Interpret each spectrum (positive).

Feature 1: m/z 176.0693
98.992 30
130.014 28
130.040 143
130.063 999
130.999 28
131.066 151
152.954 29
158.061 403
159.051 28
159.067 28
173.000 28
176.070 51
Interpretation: Ion C10H10NO2+, likely [M+H]+ of C10H9NO2; structure open. Confidence 0.79. Retention 57 s.
Peak formulas, by exact mass: 130.063 C9H8N+ (loss of CH2O2); 158.061 C10H8NO+ (loss of H2O); 176.070 C10H10NO2+ precursor
Candidates for C10H9NO2 [M+H]+, with the chance of each: 0.31 Indole-3-acetic acid, O=C(O)Cc1c[nH]c2ccccc12; 0.12 Indole-2-acetic acid, O=C(O)Cc1cc2ccccc2[nH]1; 0.57 something else

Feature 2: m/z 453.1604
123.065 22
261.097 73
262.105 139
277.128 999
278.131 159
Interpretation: Ion C19H25N4O9+, likely [M+H]+ of C19H24N4O9; structure open. Confidence 0.91. Retention 63 s.
Peak formulas, by exact mass: 262.105 C14H16NO4+; 277.128 C13H17N4O3+

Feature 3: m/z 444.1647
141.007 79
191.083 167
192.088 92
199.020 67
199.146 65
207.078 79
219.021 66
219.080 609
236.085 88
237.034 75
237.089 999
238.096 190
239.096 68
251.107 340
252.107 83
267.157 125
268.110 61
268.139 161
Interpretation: The ion is C23H26NO8+. Likely class: Aporphines. Confidence 0.98. Retention 141 s.
Peak formulas, by exact mass: 191.083 C15H11+; 199.146 C15H19+; 207.078 C15H11O+; 219.080 C16H11O+; 237.089 C16H13O2+; 251.107 C17H15O2+; 268.110 C20H14N+

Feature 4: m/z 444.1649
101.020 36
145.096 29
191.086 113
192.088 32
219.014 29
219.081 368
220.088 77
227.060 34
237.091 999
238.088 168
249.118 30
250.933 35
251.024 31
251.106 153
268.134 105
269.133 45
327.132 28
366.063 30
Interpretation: The ion is C23H26NO8+. Confidence 0.98. Retention 182 s.
Peak formulas, by exact mass: 191.086 C15H11+; 219.081 C16H11O+; 237.091 C16H13O2+; 251.106 C17H15O2+; 269.133 C21H17+

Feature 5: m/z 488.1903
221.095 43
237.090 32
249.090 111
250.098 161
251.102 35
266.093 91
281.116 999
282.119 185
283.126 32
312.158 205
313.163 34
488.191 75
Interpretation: Ion C25H30NO9+, likely [M+H]+ of C25H29NO9; structure open. Confidence 0.99. Retention 199 s.
Peak formulas, by exact mass: 221.095 C16H13O+; 249.090 C17H13O2+; 266.093 C20H12N+; 281.116 C18H17O3+; 312.158 C19H22NO3+; 488.191 C25H30NO9+ precursor

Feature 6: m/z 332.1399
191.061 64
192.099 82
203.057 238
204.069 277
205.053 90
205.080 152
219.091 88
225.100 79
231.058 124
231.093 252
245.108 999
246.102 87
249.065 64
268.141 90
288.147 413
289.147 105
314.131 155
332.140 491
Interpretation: Ion C17H19FN3O3+, likely [M+H]+ of C17H18FN3O3; structure open. Confidence 0.93. Retention 200 s.
Peak formulas, by exact mass: 191.061 C10H8FN2O+; 192.099 C11H14NO2+; 225.100 C14H13N2O+; 231.093 C13H12FN2O+; 249.065 C12H10FN2O3+ (loss of C5H9N); 268.141 C16H18N3O+ (loss of CHFO2); 288.147 C16H19FN3O+ (loss of CO2); 314.131 C17H17FN3O2+ (loss of H2O); 332.140 C17H19FN3O3+ precursor

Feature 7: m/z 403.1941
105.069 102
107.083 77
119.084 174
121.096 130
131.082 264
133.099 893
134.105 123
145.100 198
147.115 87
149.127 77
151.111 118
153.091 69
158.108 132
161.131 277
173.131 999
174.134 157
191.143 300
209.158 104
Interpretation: The ion is C19H31O9+. Confidence 0.92. Retention 204 s.
Peak formulas, by exact mass: 105.069 C8H9+; 119.084 C9H11+; 145.100 C11H13+; 147.115 C11H15+; 151.111 C10H15O+; 153.091 C9H13O2+; 161.131 C12H17+; 173.131 C13H17+; 191.143 C13H19O+

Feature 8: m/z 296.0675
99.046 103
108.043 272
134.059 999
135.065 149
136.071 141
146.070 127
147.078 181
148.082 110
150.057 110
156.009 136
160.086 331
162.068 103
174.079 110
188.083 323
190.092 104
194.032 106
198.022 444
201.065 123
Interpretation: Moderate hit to Acetyl-sulfamethoxazole, CC(=O)Nc1ccc(S(=O)(=O)Nc2cc(C)on2)cc1; C12H13N3O4S as [M+H]+. The formula is firmer than the structure. Retention 208 s.
Peak formulas, by exact mass: 108.043 C6H6NO+; 134.059 C8H8NO+; 146.070 C8H8N3+; 156.009 C6H6NO2S+; 160.086 C9H10N3+; 198.022 C8H8NO3S+ (loss of C4H6N2O); 201.065 C11H9N2O2+ (loss of CH5NO2S)

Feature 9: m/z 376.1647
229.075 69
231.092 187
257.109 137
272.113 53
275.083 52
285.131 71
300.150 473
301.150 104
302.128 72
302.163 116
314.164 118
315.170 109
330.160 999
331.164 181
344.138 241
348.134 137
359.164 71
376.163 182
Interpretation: Ion C19H23FN3O4+, likely [M+H]+ of C19H22FN3O4; structure open. Confidence 0.97. Retention 214 s.
Peak formulas, by exact mass: 257.109 C15H14FN2O+; 275.083 C14H12FN2O3+; 300.150 C17H19FN3O+ (loss of C2H4O3); 302.163 C17H21FN3O+ (loss of C2H2O3); 314.164 C18H21FN3O+ (loss of CH2O3); 315.170 C18H23N2O3+ (loss of CFNO); 330.160 C18H21FN3O2+ (loss of CH2O2); 344.138 C18H19FN3O3+ (loss of CH4O); 348.134 C17H19FN3O4+ (loss of C2H4); 376.163 C19H23FN3O4+ precursor
Candidates for C19H22FN3O4 [M+H]+, with the chance of each: 0.38 CC[N+]1([O-])CCN(c2cc3c(cc2F)c(=O)c(C(=O)O)cn3C2CC2)CC1; 0.04 CC1CCc2c(N3CC[N+](C)([O-])CC3)c(F)cc3c(=O)c(C(=O)O)cn1c23 (in silico); 0.58 something else

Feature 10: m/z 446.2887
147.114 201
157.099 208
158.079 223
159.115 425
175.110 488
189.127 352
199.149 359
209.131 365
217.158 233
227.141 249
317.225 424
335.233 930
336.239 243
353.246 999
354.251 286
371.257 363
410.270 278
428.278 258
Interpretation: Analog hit: glycohyocholic acid | CC(CCC(=O)NCC(=O)O)C1CCC2C3C(O)C(O)C4CC(O)CCC4(C)C3CCC12C | [M+H-H2O]+ | delta -2.0157 | -H2. That gives C26H40NO5+. The formula is firmer than the structure. Retention 244 s.
Peak formulas, by exact mass: 159.115 C12H15+; 175.110 C12H15O+; 189.127 C13H17O+; 209.131 C16H17+; 227.141 C16H19O+; 317.225 C24H29+; 335.233 C24H31O+; 353.246 C24H33O2+ (loss of C2H7NO3); 410.270 C26H36NO3+ (loss of 2 H2O); 428.278 C26H38NO4+ (loss of H2O)

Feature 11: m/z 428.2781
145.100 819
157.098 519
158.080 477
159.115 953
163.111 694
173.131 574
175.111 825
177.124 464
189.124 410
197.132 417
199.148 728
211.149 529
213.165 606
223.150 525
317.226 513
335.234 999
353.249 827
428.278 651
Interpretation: Level 3: related to the [M+H-2H2O]+ ion of glycohyocholic acid, CC(CCC(=O)NCC(=O)O)C1CCC2C3C(O)C(O)C4CC(O)CCC4(C)C3CCC12C, with -H2 (-2.0157 Da). That gives C26H38NO4+. Treat the relationship as a lead only. Retention 264 s.
Peak formulas, by exact mass: 145.100 C11H13+; 158.080 C7H12NO3+; 159.115 C12H15+; 163.111 C11H15O+; 173.131 C13H17+; 175.111 C12H15O+; 197.132 C15H17+; 199.148 C15H19+; 317.226 C24H29+; 335.234 C24H31O+ (loss of C2H7NO3); 353.249 C24H33O2+ (loss of C2H5NO2); 428.278 C26H38NO4+ precursor

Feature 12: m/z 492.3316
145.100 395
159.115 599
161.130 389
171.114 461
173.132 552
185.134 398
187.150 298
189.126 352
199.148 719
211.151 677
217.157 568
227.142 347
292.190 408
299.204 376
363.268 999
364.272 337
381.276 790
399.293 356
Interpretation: Ion formula probably C28H46NO6+. Confidence 0.80. Retention 269 s.
Peak formulas, by exact mass: 145.100 C11H13+; 159.115 C12H15+; 171.114 C13H15+; 173.132 C13H17+; 189.126 C13H17O+; 199.148 C15H19+; 217.157 C15H21O+; 227.142 C16H19O+; 292.190 C17H26NO3+; 363.268 C26H35O+; 381.276 C26H37O2+

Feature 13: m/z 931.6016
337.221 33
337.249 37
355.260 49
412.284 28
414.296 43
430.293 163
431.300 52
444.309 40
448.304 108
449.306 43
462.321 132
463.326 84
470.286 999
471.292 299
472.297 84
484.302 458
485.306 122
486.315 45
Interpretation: Unknown. Retention 313 s.

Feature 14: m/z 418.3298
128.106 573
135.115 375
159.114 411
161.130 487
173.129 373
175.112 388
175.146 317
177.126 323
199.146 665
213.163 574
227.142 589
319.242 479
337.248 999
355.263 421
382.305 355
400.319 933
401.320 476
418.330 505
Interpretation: Ion C26H44NO3+, likely [M+H]+ of C26H43NO3; structure open. Confidence 0.84. Retention 314 s.
Peak formulas, by exact mass: 128.106 C7H14NO+; 175.112 C12H15O+; 175.146 C13H19+; 177.126 C12H17O+; 199.146 C15H19+; 213.163 C16H21+; 227.142 C16H19O+; 319.242 C24H31+ (loss of C2H13NO3); 337.248 C24H33O+ (loss of C2H11NO2); 355.263 C24H35O2+ (loss of C2H9NO); 382.305 C26H40NO+ (loss of 2 H2O); 400.319 C26H42NO2+ (loss of H2O); 418.330 C26H44NO3+ precursor
Candidates, with the chance of each: 0.13 CC(CCC(=O)N(C)C)C1CCC2C3C(=O)CC4CC(O)CCC4(C)C3CCC12C as [M+H]+ (in silico); 0.04 CC(CCC(=O)N(C)C)C1CCC2C3CCC4CC(O)C5CC4(CO5)C3CCC12C as [M+H]+; 0.03 CC(CCC(=O)N(C)C)C1CCC2C3C(O)C(O)C4CC(O)CCC4(C)C3CCC12C as [M+H-H2O]+ (in silico); 0.80 something else

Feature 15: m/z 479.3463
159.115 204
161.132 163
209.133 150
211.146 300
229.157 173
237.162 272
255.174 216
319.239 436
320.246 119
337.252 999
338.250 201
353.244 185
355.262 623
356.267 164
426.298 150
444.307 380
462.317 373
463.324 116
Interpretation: Ion C27H47N2O5+, likely [M+NH4]+ of C27H43NO5; structure open. Confidence 0.92. Retention 315 s.
Peak formulas, by exact mass: 159.115 C12H15+; 161.132 C12H17+; 209.133 C16H17+; 211.146 C16H19+; 229.157 C16H21O+; 237.162 C18H21+; 255.174 C18H23O+; 337.252 C24H33O+; 355.262 C24H35O2+; 426.298 C27H40NO3+ (loss of 2 H2O + NH3); 444.307 C27H42NO4+ (loss of H2O + NH3); 462.317 C27H44NO5+ (loss of NH3)
Candidates for C27H43NO5 [M+NH4]+, with the chance of each: 0.46 7-oxoalaninolithocholic acid, CC(NC(=O)CCC(C)C1CCC2C3C(=O)CC4CC(O)CCC4(C)C3CCC12C)C(=O)O; 0.54 something else

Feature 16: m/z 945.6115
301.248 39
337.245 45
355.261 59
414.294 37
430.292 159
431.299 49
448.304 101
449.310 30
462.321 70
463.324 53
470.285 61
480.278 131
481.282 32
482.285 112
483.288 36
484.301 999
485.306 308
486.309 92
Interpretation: Ion C54H86N2NaO10+, likely [2M+Na]+ of C27H43NO5; structure open. Likely class: Steroids and steroid derivatives. This ion alone may not settle the call. Confidence 0.90. Retention 316 s.

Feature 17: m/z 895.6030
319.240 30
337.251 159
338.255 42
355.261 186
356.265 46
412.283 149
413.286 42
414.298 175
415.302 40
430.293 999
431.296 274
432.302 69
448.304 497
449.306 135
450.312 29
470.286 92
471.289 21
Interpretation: The ion is C52H83N2O10+. Likely class: Steroids and steroid derivatives. Confidence 0.93. Retention 320 s.
Peak formulas, by exact mass: 337.251 C24H33O+; 355.261 C24H35O2+; 412.283 C26H38NO3+; 414.298 C26H40NO3+; 430.293 C26H40NO4+; 448.304 C26H42NO5+

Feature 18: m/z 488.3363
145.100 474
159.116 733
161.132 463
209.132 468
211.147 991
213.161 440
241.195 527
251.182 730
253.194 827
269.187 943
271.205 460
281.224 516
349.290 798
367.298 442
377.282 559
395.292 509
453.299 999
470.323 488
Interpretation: Ion formula probably C29H46NO5+. Confidence 0.56. Retention 330 s.
Peak formulas, by exact mass: 145.100 C11H13+; 159.116 C12H15+; 161.132 C12H17+; 209.132 C16H17+; 211.147 C16H19+; 213.161 C16H21+; 241.195 C18H25+; 251.182 C12H27O5+; 253.194 C19H25+; 269.187 C19H25O+; 271.205 C19H27O+; 281.224 C21H29+; 349.290 C26H37+; 367.298 C26H39O+; 377.282 C27H37O+; 395.292 C27H39O2+ (loss of C2H7NO3); 453.299 C29H41O4+ (loss of H2O + NH3); 470.323 C29H44NO4+ (loss of H2O)

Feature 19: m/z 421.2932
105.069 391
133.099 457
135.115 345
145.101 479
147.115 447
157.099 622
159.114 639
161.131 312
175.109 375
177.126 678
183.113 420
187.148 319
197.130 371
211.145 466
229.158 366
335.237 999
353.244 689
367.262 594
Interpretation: Ion C25H41O5+, likely [M+H]+ of C25H40O5; structure open. Likely class: Steroids and steroid derivatives. Confidence 0.91. Retention 335 s.
Peak formulas, by exact mass: 105.069 C8H9+; 133.099 C10H13+; 135.115 C10H15+; 145.101 C11H13+; 147.115 C11H15+; 161.131 C12H17+; 177.126 C12H17O+; 187.148 C14H19+; 197.130 C15H17+; 211.145 C16H19+; 229.158 C16H21O+; 335.237 C24H31O+ (loss of CH10O4); 353.244 C24H33O2+ (loss of CH8O3); 367.262 C25H35O2+ (loss of 3 H2O)

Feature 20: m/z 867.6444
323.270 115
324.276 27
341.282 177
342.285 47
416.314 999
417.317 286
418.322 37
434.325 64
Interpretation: The ion is C52H87N2O8+. Likely class: Steroids and steroid derivatives. Confidence 0.98. Retention 345 s.
Peak formulas, by exact mass: 341.282 C24H37O+; 416.314 C26H42NO3+; 434.325 C26H44NO4+

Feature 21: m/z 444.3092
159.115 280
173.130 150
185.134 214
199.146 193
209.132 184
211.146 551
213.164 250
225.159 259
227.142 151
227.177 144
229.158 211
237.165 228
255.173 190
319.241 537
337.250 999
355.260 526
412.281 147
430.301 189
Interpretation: The ion is C27H42NO4+. Likely class: Steroids and steroid derivatives. Confidence 0.94. Retention 347 s.
Peak formulas, by exact mass: 159.115 C12H15+; 173.130 C13H17+; 199.146 C15H19+; 209.132 C16H17+; 211.146 C16H19+; 213.164 C16H21+; 227.142 C16H19O+; 227.177 C17H23+; 229.158 C16H21O+; 255.173 C18H23O+; 319.241 C24H31+; 337.250 C24H33O+; 355.260 C24H35O2+ (loss of C3H7NO2); 412.281 C26H38NO3+ (loss of CH4O)
Candidates for C27H45NO6 [M+H-2H2O]+, with the chance of each: 0.07 COC1CC2CC(O)CCC2(C)C2CC(O)C3(C)C(C(C)CCC(=O)NCC(=O)O)CCC3C12; 0.04 COC1CCC2(C)C(C1)CC(O)C1C2CC(O)C2(C)C(C(C)CCC(=O)NCC(=O)O)CCC12; 0.89 something else

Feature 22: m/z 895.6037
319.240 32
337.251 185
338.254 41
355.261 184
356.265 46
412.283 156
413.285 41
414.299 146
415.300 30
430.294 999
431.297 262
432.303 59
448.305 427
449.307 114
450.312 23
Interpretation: The ion is C52H83N2O10+. Confidence 0.93. Retention 354 s.
Peak formulas, by exact mass: 337.251 C24H33O+; 355.261 C24H35O2+; 412.283 C26H38NO3+; 414.299 C26H40NO3+; 430.294 C26H40NO4+; 448.305 C26H42NO5+

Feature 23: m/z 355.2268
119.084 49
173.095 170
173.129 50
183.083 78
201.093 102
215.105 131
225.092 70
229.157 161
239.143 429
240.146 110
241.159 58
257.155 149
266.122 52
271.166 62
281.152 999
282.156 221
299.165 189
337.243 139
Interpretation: The ion is C23H31O3+. Confidence 1.00. Retention 376 s.
Peak formulas, by exact mass: 119.084 C9H11+; 173.095 C12H13O+; 215.105 C14H15O2+; 229.157 C16H21O+; 239.143 C17H19O+; 241.159 C17H21O+; 271.166 C18H23O2+ (loss of C5H8O); 281.152 C19H21O2+ (loss of C4H10O); 299.165 C19H23O3+ (loss of C4H8)

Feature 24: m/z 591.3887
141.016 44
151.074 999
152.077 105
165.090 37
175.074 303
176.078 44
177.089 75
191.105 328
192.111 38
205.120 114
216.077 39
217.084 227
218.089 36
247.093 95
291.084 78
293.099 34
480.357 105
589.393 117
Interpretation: The ion is C34H55O8+. Confidence 0.95. Retention 398 s.
Peak formulas, by exact mass: 141.016 C6H5O4+; 151.074 C9H11O2+; 175.074 C11H11O2+; 177.089 C11H13O2+; 191.105 C12H15O2+; 205.120 C13H17O2+; 217.084 C13H13O3+; 247.093 C14H15O4+; 291.084 C15H15O6+

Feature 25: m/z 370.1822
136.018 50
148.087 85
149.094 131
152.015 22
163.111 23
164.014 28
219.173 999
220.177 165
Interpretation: The ion is C22H28NO2S+. Likely class: Benzothiazoles. Confidence 0.96. Retention 409 s.
Peak formulas, by exact mass: 219.173 C15H23O+

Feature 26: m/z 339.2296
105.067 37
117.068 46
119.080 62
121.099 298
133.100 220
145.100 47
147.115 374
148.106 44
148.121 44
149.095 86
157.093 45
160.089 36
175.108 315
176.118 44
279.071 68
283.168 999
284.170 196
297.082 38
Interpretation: The ion is C23H31O2+. Confidence 0.92. Retention 417 s.
Peak formulas, by exact mass: 117.068 C9H9+; 121.099 C9H13+; 133.100 C10H13+; 145.100 C11H13+; 147.115 C11H15+; 149.095 C10H13O+; 283.168 C19H23O2+ (loss of C4H8)

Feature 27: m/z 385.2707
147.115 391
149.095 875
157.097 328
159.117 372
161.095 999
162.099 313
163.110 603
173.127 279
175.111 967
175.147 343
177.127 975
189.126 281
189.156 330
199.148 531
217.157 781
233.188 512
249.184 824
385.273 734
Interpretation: Ion formula probably C25H37O3+. This ion alone may not settle the call. Confidence 0.77. Retention 427 s.
Peak formulas, by exact mass: 147.115 C11H15+; 149.095 C10H13O+; 159.117 C12H15+; 161.095 C11H13O+; 163.110 C11H15O+; 175.111 C12H15O+; 175.147 C13H19+; 177.127 C12H17O+; 189.126 C13H17O+; 199.148 C15H19+; 217.157 C15H21O+; 233.188 C16H25O+; 249.184 C16H25O2+; 385.273 C25H37O3+ precursor

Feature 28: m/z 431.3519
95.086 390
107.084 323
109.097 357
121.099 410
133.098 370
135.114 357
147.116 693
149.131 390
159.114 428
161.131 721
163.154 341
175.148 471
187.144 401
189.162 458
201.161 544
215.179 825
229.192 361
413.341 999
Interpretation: Level 3: related to the [M+H-H2O]+ ion of 5beta-Cholestane-3alpha,7alpha,26-triol, CC(CO)CCCC(C)C1CCC2C3C(O)CC4CC(O)CCC4(C)C3CCC12C, with +CO (+27.9949 Da). Ion formula C28H47O3+. Treat the relationship as a lead only. Retention 440 s.
Peak formulas, by exact mass: 95.086 C7H11+; 107.084 C8H11+; 121.099 C9H13+; 147.116 C11H15+; 149.131 C11H17+; 161.131 C12H17+; 175.148 C13H19+; 189.162 C14H21+; 201.161 C15H21+; 215.179 C16H23+; 229.192 C17H25+; 413.341 C28H45O2+ (loss of H2O)

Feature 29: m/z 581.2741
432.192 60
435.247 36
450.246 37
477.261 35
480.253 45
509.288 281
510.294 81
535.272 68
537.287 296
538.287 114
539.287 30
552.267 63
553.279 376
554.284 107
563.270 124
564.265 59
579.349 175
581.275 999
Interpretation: Ion C34H37N4O5+, likely [M+H]+ of C34H36N4O5; structure open. Confidence 0.92. Retention 475 s.
Peak formulas, by exact mass: 480.253 C32H34NO3+; 509.288 C32H37N4O2+ (loss of C2O3); 535.272 C33H35N4O3+ (loss of CH2O2); 537.287 C33H37N4O3+ (loss of CO2); 553.279 C33H37N4O4+ (loss of CO); 581.275 C34H37N4O5+ precursor
Candidates for C34H36N4O5 [M+H]+, with the chance of each: 0.25 C=CC1=C(C)c2cc3nc(c4c5[nH]c(cc6[nH]c(cc1n2)C(C)C6CC)c(C)c5C(=O)OC4=O)C(CCC(=O)OC)C3C; 0.11 C=Cc1c2[nH]c(c1C)C=C1NC(=C3CC(=O)OC(=O)c4c3[nH]c(c4C)C=c3[nH]c(c(C)c3CC)=C2)C(CCC(=O)O)C1C; 0.04 C=Cc1c2[nH]c(c1C)C=C1NC(=C3c4[nH]c(c(C)c4C(=O)C3C(=O)O)C=c3[nH]c(c(C)c3CC)=C2)C(CCC(=O)O)C1C; 0.60 something else

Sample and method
Source given for the study: animalia
Instrument: maXis
Preparation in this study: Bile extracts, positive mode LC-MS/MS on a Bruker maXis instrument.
Method: positive mode LC-MS/MS, maXis
Material: bile
Title: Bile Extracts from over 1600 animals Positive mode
